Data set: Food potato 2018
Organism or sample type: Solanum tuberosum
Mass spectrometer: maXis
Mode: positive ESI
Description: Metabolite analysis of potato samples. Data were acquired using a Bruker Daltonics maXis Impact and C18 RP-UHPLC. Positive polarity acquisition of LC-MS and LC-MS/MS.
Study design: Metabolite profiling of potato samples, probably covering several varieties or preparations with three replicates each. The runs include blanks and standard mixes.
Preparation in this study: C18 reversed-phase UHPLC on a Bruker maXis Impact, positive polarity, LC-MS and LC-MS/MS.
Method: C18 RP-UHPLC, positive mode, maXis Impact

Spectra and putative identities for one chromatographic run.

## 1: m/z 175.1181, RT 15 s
strong (>30%): 130.097 [C5H12N3O+] 70.065 [C4H8N+]
medium (5-30%): 175.115 116.070 [C5H10NO2+] 98.059
weak (<5%): 158.091 [C6H12N3O2+] 117.073 112.085 112.040 84.080 [C5H10N+] 71.068
Assignment: The ion is C6H15N4O2+. Likely class: Carboxylic acids and derivatives.

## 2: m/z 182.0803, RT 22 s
strong (>30%): 136.075 [C8H10NO+ tyrosine immonium] 123.043 [C7H7O2+] 119.048 [C8H7O+] 95.049 [C6H7O+ (piece *c1ccc(O)cc1)] 91.054 [C7H7+ benzyl/tropylium]
medium (5-30%): 147.044 [C9H7O2+] 137.078 120.052 118.064 [C8H8N+] 109.064 [C7H9O+ (piece *Cc1ccc(O)cc1)] 107.049 [C7H7O+ hydroxybenzyl] 92.057
weak (<5%): 124.047 117.056 103.053 [C8H7+] 96.052
Assignment: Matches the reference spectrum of Tyrosine. Formula C9H11NO3, ion [M+H]+, structure NC(Cc1ccc(O)cc1)C(=O)O. Class: Carboxylic acids and derivatives.

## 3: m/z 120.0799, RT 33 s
strong (>30%): 103.053 [C8H7+] 91.053 [C7H7+]
medium (5-30%): 120.079 [C8H10N+ (precursor)] 118.064 105.045 104.057 102.046 93.070 [C7H9+] 81.032 77.038 [C6H5+]
weak (<5%): 92.055
Assignment: The ion is C8H10N+.

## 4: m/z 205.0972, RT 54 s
strong (>30%): 146.059 [C9H8NO+] 144.079 [C10H10N+] 143.072 132.080 [C9H10N+ (piece *Cc1c[nH]c2ccccc12)] 118.064 [C8H8N+ (piece *c1c[nH]c2ccccc12)]
medium (5-30%): 188.069 [C11H10NO2+] 170.059 [C11H8NO+] 159.092 [C10H11N2+ tryptophan immonium] 147.062 142.064 [C10H8N+] 130.064 [C9H8N+ indolylmethyl (quinolinium)] 119.069 117.057 115.054 [C9H7+] 91.054 [C7H7+]
weak (<5%): 160.074 155.060 145.081 144.045 116.057
Assignment: Putatively Tryptophan (C11H12N2O2, [M+H]+): NC(Cc1c[nH]c2ccccc12)C(=O)O. Class: Organoheterocyclic compounds > Indoles and derivatives.

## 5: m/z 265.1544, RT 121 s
strong (>30%): 177.054 [C10H9O3+ feruloyl acylium] 145.027 [C9H5O2+]
medium (5-30%): 178.056 149.059 [C9H9O2+ (piece *C=Cc1ccc(O)c(OC)c1)] 146.032 123.043 117.032 [C8H5O+]
weak (<5%): 222.113 134.033 119.048
Assignment: Putatively Feruloylputrescine (C14H20N2O3, [M+H]+): COc1cc(C=CC(=O)NCCCCN)ccc1O. Class: Cinnamic acids and derivatives.

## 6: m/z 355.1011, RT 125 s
strong (>30%): 163.038 [C9H7O3+]
medium (5-30%): 164.042 145.028 [C9H5O2+] 135.042 [C8H7O2+]
weak (<5%): 117.032
Assignment: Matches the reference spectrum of Chlorogenic Acid. Formula C16H18O9, ion [M+H]+, structure O=C(C=Cc1ccc(O)c(O)c1)OC1CC(O)(C(=O)O)CC(O)C1O. The isomer Cryptochlorogenic acid (O=C(C=Cc1ccc(O)c(O)c1)OC1C(O)CC(O)(C(=O)O)CC1O) fits about as well. Class: Organic oxygen compounds / Organooxygen compounds.

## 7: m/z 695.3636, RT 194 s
strong (>30%): 695.365 [C37H51N4O9+ (precursor)] 222.112 [C12H16NO3+]
medium (5-30%): 457.232 293.185 [C16H25N2O3+]
weak (<5%): 622.026 531.318 513.306 294.187 223.116 221.127 [C12H17N2O2+] 165.055 [C9H9O3+]
Assignment: C37H51N4O9+; most likely C37H50N4O9 as [M+H]+. No structure assigned. Likely class: Phenols.
Possible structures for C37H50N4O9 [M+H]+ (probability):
- NCCCN(CCCCN(CCCNC(=O)CCc1ccc(O)c(O)c1)C(=O)CCc1ccc(O)c(O)c1)C(=O)CCc1ccc(O)c(O)c1 (0.19)
- O=C(CCc1ccc(O)c(O)c1)NCCCNCCCCN(CCCNC(=O)CCc1ccc(O)c(O)c1)C(=O)CCc1ccc(O)c(O)c1 (in silico) (0.19)
- not listed (0.62)

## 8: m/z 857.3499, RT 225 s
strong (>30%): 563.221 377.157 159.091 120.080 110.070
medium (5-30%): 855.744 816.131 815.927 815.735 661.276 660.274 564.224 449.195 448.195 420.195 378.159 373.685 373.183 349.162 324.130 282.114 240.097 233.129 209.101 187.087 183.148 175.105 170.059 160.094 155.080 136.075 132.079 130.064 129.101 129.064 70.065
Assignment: No annotation.

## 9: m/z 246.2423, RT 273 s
strong (>30%): 246.242 [C14H32NO2+ (precursor)]
medium (5-30%): 228.230 [C14H30NO+] 202.214 [C12H28NO+] 106.085 88.075
weak (<5%): 102.092
Assignment: The ion is C14H32NO2+. Likely class: Fatty Acyls.
